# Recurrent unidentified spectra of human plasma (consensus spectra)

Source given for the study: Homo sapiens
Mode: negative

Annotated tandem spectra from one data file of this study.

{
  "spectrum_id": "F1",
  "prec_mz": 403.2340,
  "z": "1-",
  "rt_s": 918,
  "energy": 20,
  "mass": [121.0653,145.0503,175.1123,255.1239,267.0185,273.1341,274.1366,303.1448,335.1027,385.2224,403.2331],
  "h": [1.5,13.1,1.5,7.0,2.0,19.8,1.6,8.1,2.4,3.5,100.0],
  "ion": ["C8H9O-","C6H9O4-","C12H15O-","C13H19O5-","","C13H21O6-","","C14H23O7-","","C20H33O7- (loss of H2O)","precursor"]
}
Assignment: Ion C20H35O8-, likely [M-H]- of C20H36O8; structure open. Class: Fatty Acyls. (p = 0.99)

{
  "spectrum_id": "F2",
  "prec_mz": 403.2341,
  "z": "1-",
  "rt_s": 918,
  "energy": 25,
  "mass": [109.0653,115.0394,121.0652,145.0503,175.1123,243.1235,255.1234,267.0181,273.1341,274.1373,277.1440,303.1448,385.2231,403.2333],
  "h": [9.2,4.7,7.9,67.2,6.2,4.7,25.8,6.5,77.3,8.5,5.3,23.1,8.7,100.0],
  "ion": ["C7H9O-","C5H7O3-","C8H9O-","C6H9O4-","C12H15O-","C12H19O5-","C13H19O5-","","C13H21O6-","","","C14H23O7-","C20H33O7- (loss of H2O)","precursor"]
}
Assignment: Ion C20H35O8-, likely [M-H]- of C20H36O8; structure open. Class: Fatty Acyls. (p = 0.99)

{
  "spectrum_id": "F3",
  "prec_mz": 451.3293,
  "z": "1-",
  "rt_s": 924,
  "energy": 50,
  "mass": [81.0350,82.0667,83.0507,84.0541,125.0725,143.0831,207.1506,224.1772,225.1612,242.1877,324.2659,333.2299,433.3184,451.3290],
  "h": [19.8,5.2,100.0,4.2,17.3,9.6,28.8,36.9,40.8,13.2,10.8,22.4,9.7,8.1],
  "ion": ["C5H5O-","C5H8N-","C5H7O-","","C6H9N2O-","C6H11N2O2-","C12H19N2O-","C12H22N3O-","C12H21N2O2-","C12H24N3O2-","C18H34N3O2-","C18H29N4O2-","C24H41N4O3- (loss of H2O)","precursor"]
}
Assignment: Composition C24H43N4O4-; not identified further. Class: Lactams. (p = 0.98)

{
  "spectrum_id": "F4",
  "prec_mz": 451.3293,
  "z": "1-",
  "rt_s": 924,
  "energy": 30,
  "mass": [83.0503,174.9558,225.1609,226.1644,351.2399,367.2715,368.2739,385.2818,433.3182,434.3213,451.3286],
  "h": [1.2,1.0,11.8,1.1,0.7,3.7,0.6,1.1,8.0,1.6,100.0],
  "ion": ["C5H7O-","","C12H21N2O2-","","C18H31N4O3-","C19H35N4O3- (loss of C5H8O)","","C19H37N4O4- (loss of C5H6)","C24H41N4O3- (loss of H2O)","","precursor"]
}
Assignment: Best ion formula, uncertain: C24H43N4O4-. (p = 0.59)

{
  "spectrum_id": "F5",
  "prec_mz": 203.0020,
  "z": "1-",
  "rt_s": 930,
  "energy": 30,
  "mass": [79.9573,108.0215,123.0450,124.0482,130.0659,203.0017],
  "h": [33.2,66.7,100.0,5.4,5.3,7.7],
  "ion": ["","C6H4O2-•","C7H7O2- (loss of SO3)","","","precursor"]
}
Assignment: Composition C7H7O5S-; not identified further. Class: Organic sulfuric acids and derivatives. (p = 1.00)

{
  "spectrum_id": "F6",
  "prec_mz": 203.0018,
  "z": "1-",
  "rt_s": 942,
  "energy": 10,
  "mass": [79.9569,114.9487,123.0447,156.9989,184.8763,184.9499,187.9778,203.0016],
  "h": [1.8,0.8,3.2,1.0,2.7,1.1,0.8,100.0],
  "ion": ["","","C7H7O2- (loss of SO3)","","","","C6H4O5S-•","precursor"]
}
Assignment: Composition C7H7O5S-; not identified further. Class: Organic sulfuric acids and derivatives. (p = 1.00)

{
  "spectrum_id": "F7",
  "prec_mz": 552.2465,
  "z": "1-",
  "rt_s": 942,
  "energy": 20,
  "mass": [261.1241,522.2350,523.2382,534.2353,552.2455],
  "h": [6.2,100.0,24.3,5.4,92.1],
  "ion": ["C14H17N2O3-","C27H32N5O6- (loss of CH2O)","","C28H32N5O6- (loss of H2O)","precursor"]
}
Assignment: Ion C28H34N5O7-, likely [M-H]- of C28H35N5O7; structure open. Class: Polypeptides. (p = 0.99).
Ranked candidates for C28H35N5O7 [M-H]-: 0.15 NCC(=O)NC(Cc1ccccc1)C(=O)NC(CO)C(=O)N1CCCC1C(=O)NC(Cc1ccccc1)C(=O)O | 0.04 NC(CO)C(=O)NC(Cc1ccccc1)C(=O)NCC(=O)N1CCCC1C(=O)NC(Cc1ccccc1)C(=O)O (in silico) | 0.04 NC(Cc1ccccc1)C(=O)NCC(=O)NC(CO)C(=O)N1CCCC1C(=O)NC(Cc1ccccc1)C(=O)O (in silico) | 0.77 not listed

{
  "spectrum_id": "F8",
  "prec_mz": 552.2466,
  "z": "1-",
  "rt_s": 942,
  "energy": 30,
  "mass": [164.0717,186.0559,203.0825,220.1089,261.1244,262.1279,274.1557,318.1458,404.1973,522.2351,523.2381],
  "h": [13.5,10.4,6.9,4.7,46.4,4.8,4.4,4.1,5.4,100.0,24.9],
  "ion": ["C9H10NO2-","C11H8NO2-","C11H11N2O2-","C11H14N3O2-","C14H17N2O3-","","C15H20N3O2-","C16H20N3O4-","C24H26N3O3-","C27H32N5O6- (loss of CH2O)",""]
}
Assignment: Ion C28H34N5O7-, likely [M-H]- of C28H35N5O7; structure open. Class: Polypeptides. (p = 0.94).
Ranked candidates for C28H35N5O7 [M-H]-: 0.15 NCC(=O)NC(Cc1ccccc1)C(=O)NC(CO)C(=O)N1CCCC1C(=O)NC(Cc1ccccc1)C(=O)O | 0.04 NC(CO)C(=O)NC(Cc1ccccc1)C(=O)NCC(=O)N1CCCC1C(=O)NC(Cc1ccccc1)C(=O)O (in silico) | 0.04 NC(Cc1ccccc1)C(=O)NCC(=O)NC(CO)C(=O)N1CCCC1C(=O)NC(Cc1ccccc1)C(=O)O (in silico) | 0.77 not listed

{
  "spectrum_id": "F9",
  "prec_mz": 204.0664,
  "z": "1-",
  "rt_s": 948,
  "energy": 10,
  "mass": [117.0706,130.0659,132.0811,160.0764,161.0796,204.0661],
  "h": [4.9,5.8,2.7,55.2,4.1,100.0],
  "ion": ["C9H9- (loss of C2HNO3)","C9H8N- (loss of C2H2O3)","C9H10N- (loss of C2O3)","C10H10NO- (loss of CO2)","","precursor"]
}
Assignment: Ion C11H10NO3-, likely [M-H]- of C11H11NO3; structure open. (p = 0.98).
Ranked candidates for C11H11NO3 [M-H]-: 0.47 N-Cinnamoylglycine, O=C(O)CNC(=O)C=Cc1ccccc1 | 0.53 not listed

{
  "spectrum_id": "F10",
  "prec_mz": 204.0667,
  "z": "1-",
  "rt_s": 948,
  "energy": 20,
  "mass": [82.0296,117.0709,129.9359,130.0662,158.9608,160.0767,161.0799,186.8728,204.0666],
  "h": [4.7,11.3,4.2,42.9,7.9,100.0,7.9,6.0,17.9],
  "ion": ["C4H4NO-","C9H9- (loss of C2HNO3)","","C9H8N- (loss of C2H2O3)","","C10H10NO- (loss of CO2)","","","precursor"]
}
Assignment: Ion C11H10NO3-, likely [M-H]- of C11H11NO3; structure open. (p = 0.98).
Ranked candidates for C11H11NO3 [M-H]-: 0.48 N-Cinnamoylglycine, O=C(O)CNC(=O)C=Cc1ccccc1 | 0.52 not listed

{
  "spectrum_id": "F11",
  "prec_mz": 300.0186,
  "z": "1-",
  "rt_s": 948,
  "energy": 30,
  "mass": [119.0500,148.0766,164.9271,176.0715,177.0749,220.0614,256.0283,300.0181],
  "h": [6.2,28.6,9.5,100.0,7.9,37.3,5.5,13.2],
  "ion": ["C8H7O-","C9H10NO-","","C10H10NO2-","","C11H10NO4- (loss of SO3)","C10H10NO5S- (loss of CO2)","precursor"]
}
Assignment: Ion C11H10NO7S-, likely [M-H]- of C11H11NO7S; structure open. Class: Carboxylic acids and derivatives. (p = 0.98).
Ranked candidates for C11H11NO7S [M-H]-: 0.50 2-[[(E)-3-(3-sulfooxyphenyl)prop-2-enoyl]amino]acetic acid, O=C(O)CNC(=O)C=Cc1cccc(OS(=O)(=O)O)c1 | 0.50 not listed

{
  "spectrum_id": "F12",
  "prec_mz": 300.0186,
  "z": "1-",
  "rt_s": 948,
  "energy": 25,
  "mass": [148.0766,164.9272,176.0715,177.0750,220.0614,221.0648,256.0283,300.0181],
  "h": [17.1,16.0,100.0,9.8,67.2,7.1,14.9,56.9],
  "ion": ["C9H10NO-","","C10H10NO2-","","C11H10NO4- (loss of SO3)","","C10H10NO5S- (loss of CO2)","precursor"]
}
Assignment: Ion C11H10NO7S-, likely [M-H]- of C11H11NO7S; structure open. Class: Carboxylic acids and derivatives. (p = 0.99).
Ranked candidates for C11H11NO7S [M-H]-: 0.50 2-[[(E)-3-(3-sulfooxyphenyl)prop-2-enoyl]amino]acetic acid, O=C(O)CNC(=O)C=Cc1cccc(OS(=O)(=O)O)c1 | 0.50 not listed

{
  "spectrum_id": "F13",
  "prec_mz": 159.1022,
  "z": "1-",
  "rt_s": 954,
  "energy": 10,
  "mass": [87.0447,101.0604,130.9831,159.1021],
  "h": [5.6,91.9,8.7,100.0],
  "ion": ["C4H7O2- (loss of C4H8O)","C5H9O2- (loss of C3H6O)","","precursor"]
}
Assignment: Ion C8H15O3-, likely [M-H]- of C8H16O3; structure open. (p = 0.99).
Ranked candidates for C8H16O3 [M-H]-: 0.27 3-Hydroxyvalproic acid, CCCC(C(=O)O)C(O)CC | 0.04 1-hydroxypropyl pentanoate, CCCCC(=O)OC(O)CC | 0.69 not listed

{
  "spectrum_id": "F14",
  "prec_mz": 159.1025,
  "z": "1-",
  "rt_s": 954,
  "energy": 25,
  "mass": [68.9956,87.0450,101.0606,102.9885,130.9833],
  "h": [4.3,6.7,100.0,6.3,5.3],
  "ion": ["","C4H7O2- (loss of C4H8O)","C5H9O2- (loss of C3H6O)","",""]
}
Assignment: Ion C8H15O3-, likely [M-H]- of C8H16O3; structure open. (p = 0.99).
Ranked candidates for C8H16O3 [M-H]-: 0.27 3-Hydroxyvalproic acid, CCCC(C(=O)O)C(O)CC | 0.04 1-hydroxypropyl pentanoate, CCCCC(=O)OC(O)CC | 0.69 not listed

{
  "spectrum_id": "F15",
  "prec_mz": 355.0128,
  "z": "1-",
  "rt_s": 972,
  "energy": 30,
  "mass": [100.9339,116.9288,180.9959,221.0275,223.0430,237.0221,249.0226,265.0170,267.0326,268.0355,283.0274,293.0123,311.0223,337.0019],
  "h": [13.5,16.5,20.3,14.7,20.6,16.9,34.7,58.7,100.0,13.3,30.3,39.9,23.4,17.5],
  "ion": ["","","C8H5O3S-","C11H9O3S-","C11H11O3S-","C11H9O4S-","C12H9O4S-","C12H9O5S- (loss of C2H2O4)","C12H11O5S- (loss of C2O4)","","C12H11O6S- (loss of C2O3)","C13H9O6S- (loss of CH2O3)","C13H11O7S- (loss of CO2)","C14H9O8S- (loss of H2O)"]
}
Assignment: Best ion formula, uncertain: C14H11O9S-. (p = 0.59)

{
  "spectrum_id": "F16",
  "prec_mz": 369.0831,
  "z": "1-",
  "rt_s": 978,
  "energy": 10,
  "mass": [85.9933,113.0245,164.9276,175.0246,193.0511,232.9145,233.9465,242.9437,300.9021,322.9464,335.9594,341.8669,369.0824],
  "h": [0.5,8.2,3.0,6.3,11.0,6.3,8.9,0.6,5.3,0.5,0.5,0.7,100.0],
  "ion": ["","C5H5O3-","","C6H7O6-","C10H9O4-","","","","","","","","precursor"]
}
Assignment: Ion C16H17O10-, likely [M-H]- of C16H18O10; structure open. (p = 0.97).
Ranked candidates for C16H18O10 [M-H]-: 0.10 COc1cc(O)cc(C=CC(=O)OC2OC(C(=O)O)C(O)C(O)C2O)c1 | 0.09 COc1ccc(C(=O)CC(=O)OC2OC(C(=O)O)C(O)C(O)C2O)cc1 | 0.81 not listed

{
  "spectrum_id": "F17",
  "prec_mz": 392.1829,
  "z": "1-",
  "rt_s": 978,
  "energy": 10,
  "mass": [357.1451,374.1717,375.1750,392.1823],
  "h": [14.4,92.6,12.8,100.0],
  "ion": ["C19H21N2O5- (loss of H2O + NH3)","C19H24N3O5- (loss of H2O)","","precursor"]
}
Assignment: Best ion formula, uncertain: C19H26N3O6-. (p = 0.76).
Ranked candidates for C19H27N3O6 [M-H]-: 0.07 Glu-Phe-Val, CC(C)C(NC(=O)C(Cc1ccccc1)NC(=O)C(N)CCC(=O)O)C(=O)O | 0.07 Phe-Val-Glu, CC(C)C(NC(=O)C(N)Cc1ccccc1)C(=O)NC(CCC(=O)O)C(=O)O | 0.05 Phe-Glu-Val, CC(C)C(NC(=O)C(CCC(=O)O)NC(=O)C(N)Cc1ccccc1)C(=O)O | 0.04 Glu-Val-Phe, CC(C)C(NC(=O)C(N)CCC(=O)O)C(=O)NC(Cc1ccccc1)C(=O)O | 0.77 not listed

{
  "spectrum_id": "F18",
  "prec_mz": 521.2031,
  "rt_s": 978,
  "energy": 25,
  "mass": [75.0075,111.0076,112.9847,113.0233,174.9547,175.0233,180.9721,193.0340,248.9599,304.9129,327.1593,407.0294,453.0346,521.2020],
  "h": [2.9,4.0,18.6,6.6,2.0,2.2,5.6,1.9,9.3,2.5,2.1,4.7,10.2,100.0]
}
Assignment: Unassigned.

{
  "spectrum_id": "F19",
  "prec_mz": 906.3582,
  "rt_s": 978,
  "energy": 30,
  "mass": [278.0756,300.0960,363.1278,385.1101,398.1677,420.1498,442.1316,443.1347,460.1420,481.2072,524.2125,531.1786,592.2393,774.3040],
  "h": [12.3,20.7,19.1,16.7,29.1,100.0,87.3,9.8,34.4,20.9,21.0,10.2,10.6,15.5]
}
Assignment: No annotation.

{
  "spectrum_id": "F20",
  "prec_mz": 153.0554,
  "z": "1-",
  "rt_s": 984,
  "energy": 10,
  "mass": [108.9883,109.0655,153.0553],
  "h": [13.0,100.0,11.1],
  "ion": ["","C7H9O- (loss of CO2)","precursor"]
}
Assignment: Composition C8H9O3-; not identified further. (p = 1.00)

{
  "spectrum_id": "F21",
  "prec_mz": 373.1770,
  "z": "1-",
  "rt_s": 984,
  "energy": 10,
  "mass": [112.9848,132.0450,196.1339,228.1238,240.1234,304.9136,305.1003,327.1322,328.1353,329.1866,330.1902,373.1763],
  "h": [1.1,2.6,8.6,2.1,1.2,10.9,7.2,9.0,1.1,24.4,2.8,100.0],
  "ion": ["","C8H6NO-","C11H18NO2-","C11H18NO4-","C12H18NO4-","","","","","C19H25N2O3- (loss of CO2)","","precursor"]
}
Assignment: Ion C20H25N2O5-, likely [M-H]- of C20H26N2O5; structure open. (p = 0.96)

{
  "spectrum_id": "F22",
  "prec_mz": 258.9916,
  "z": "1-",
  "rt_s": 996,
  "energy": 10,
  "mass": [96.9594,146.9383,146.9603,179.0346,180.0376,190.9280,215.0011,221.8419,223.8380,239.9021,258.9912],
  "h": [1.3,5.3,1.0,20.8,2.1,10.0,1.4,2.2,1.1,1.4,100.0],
  "ion": ["HO4S-","","","C9H7O4- (loss of SO3)","","","C8H7O5S- (loss of CO2)","","","","precursor"]
}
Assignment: Ion C9H7O7S-, likely [M-H]- of C9H8O7S; structure open. (p = 0.96)

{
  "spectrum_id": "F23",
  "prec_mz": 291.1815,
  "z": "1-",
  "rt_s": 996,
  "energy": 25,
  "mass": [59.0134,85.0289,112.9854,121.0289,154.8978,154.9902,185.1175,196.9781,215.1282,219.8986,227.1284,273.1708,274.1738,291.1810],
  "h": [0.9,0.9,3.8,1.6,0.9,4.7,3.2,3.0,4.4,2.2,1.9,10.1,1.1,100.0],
  "ion": ["C2H3O2-","C4H5O2-","","C7H5O2-","","","C10H17O3-","","C11H19O4- (loss of C3H8O2)","","C12H19O4- (loss of C2H8O2)","C14H25O5- (loss of H2O)","","precursor"]
}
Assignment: Composition C14H27O6-; not identified further. (p = 0.94).
Ranked candidates for C14H28O6 [M-H]-: 0.14 11,12,13,14-tetrahydroxytetradecanoic acid, O=C(O)CCCCCCCCCC(O)C(O)C(O)CO | 0.86 not listed

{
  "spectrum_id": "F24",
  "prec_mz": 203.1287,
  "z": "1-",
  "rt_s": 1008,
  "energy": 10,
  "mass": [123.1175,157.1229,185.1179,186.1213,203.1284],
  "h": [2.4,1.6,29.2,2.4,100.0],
  "ion": ["C9H15- (loss of CH4O4)","C9H17O2- (loss of CH2O2)","C10H17O3- (loss of H2O)","","precursor"]
}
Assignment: Composition C10H19O4-; not identified further. (p = 1.00)

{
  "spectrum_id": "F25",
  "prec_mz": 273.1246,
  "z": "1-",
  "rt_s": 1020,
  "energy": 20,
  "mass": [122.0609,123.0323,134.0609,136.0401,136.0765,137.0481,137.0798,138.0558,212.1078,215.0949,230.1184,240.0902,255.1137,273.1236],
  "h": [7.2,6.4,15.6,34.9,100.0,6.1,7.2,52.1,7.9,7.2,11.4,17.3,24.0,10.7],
  "ion": ["C7H8NO-","","C8H8NO-","C7H6NO2-","C8H10NO-","","","C7H8NO2-","C14H14NO- (loss of CH3NO2)","","C14H16NO2- (loss of HNCO)","C14H12N2O2-•","C15H15N2O2- (loss of H2O)","precursor"]
}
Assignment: Composition C15H17N2O3-; not identified further. (p = 0.98)

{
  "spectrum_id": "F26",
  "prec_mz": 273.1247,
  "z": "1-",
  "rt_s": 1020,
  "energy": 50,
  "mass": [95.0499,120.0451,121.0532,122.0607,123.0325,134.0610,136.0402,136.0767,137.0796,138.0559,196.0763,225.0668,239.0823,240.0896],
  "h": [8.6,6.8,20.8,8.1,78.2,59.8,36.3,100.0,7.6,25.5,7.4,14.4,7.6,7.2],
  "ion": ["C6H7O-","C7H6NO-","C7H7NO-•","C7H8NO-","C6H5NO2-•","C8H8NO-","C7H6NO2-","C8H10NO-","","C7H8NO2-","C13H10NO- (loss of C2H7NO2)","C13H9N2O2- (loss of C2H8O)","C14H11N2O2- (loss of CH6O)",""]
}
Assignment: Composition C15H17N2O3-; not identified further. (p = 0.98)

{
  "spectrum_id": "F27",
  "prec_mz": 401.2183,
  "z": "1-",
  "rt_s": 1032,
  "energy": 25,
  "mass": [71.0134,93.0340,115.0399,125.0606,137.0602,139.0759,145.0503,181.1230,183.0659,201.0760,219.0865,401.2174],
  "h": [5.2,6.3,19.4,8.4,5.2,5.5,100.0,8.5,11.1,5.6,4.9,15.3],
  "ion": ["C3H3O2-","C6H5O-","C5H7O3-","C7H9O2-","C8H9O2-","C8H11O2-","C6H9O4-","C11H17O2-","C9H11O4-","C9H13O5-","C9H15O6-","precursor"]
}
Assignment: Composition C20H33O8-; not identified further. Class: Fatty Acyls. (p = 1.00)

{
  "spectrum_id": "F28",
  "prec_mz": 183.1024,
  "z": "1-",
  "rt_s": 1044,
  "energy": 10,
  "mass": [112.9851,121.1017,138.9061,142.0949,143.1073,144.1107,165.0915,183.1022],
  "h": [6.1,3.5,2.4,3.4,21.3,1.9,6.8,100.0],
  "ion": ["","C9H13- (loss of CH2O3)","","","","","C10H13O2- (loss of H2O)","precursor"]
}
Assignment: Composition C10H15O3-; not identified further. (p = 0.94)

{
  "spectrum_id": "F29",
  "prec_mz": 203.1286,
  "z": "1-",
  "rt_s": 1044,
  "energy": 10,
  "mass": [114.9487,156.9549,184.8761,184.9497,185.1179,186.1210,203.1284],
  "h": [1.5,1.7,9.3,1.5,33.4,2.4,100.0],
  "ion": ["","","","","C10H17O3- (loss of H2O)","","precursor"]
}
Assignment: Composition C10H19O4-; not identified further. (p = 1.00)

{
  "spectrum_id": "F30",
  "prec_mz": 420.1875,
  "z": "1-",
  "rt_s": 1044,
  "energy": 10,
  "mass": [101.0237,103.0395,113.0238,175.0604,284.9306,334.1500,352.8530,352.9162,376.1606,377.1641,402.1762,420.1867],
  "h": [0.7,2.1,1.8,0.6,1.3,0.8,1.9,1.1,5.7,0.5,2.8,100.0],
  "ion": ["C4H5O3-","C4H7O3-","C5H5O3-","C7H11O5-","","C14H24NO8- (loss of C4H6O2)","","","C16H26NO9- (loss of C2H4O)","","C18H28NO9- (loss of H2O)","precursor"]
}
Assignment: C18H30NO10- fits the precursor and fragments; [M-H]- of C18H31NO10. Structure not assigned.

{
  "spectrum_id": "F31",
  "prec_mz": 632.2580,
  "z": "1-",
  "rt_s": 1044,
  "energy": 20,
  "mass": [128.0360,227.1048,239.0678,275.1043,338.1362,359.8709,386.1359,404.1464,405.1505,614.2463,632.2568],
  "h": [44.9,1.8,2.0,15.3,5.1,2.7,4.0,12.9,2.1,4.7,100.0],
  "ion": ["","C8H20O5P-","","C12H20O5P-","","","C17H25NO7P-","C25H20F2NO2-","","C33H39F2NO6P- (loss of H2O)","precursor"]
}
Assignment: Formula C33H42F2NO7P ([M-H]-), rings plus double bonds: 13. No structure assigned.

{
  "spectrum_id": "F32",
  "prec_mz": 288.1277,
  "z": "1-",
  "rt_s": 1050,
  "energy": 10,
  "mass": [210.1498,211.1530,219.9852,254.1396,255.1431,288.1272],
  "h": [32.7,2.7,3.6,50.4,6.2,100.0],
  "ion": ["C12H20NO2- (loss of CH2O2S)","","","C13H20NO4- (loss of H2S)","","precursor"]
}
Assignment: Ion C13H22NO4S-, likely [M-H]- of C13H23NO4S; structure open. Class: Carboxylic acids and derivatives. (p = 0.98).
Ranked candidates for C13H23NO4S [M-H]-: 0.11 O=C(O)CCCCCCC=CCNC(CS)C(=O)O (in silico) | 0.89 not listed

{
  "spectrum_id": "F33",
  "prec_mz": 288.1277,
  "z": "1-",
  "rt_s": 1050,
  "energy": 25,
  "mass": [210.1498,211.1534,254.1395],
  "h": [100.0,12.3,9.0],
  "ion": ["C12H20NO2- (loss of CH2O2S)","","C13H20NO4- (loss of H2S)"]
}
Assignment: Ion C13H22NO4S-, likely [M-H]- of C13H23NO4S; structure open. Class: Carboxylic acids and derivatives. (p = 0.99).
Ranked candidates for C13H23NO4S [M-H]-: 0.11 O=C(O)CCCCCCC=CCNC(CS)C(=O)O (in silico) | 0.89 not listed
